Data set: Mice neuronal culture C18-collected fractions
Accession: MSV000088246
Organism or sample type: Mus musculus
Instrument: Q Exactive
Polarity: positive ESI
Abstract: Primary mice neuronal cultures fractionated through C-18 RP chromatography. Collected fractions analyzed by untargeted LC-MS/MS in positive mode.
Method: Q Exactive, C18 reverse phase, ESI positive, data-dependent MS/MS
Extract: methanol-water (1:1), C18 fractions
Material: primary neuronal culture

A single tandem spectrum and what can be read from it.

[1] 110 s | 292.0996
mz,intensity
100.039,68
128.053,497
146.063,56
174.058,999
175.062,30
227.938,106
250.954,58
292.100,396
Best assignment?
Ion formula probably C15H18NO3S+. (p = 0.73).
Assigned peaks: 100.039 C4H6NO2+; 128.053 C6H10NS+; 146.063 C6H12NOS+; 174.058 C7H12NO2S+; 292.100 C15H18NO3S+ precursor
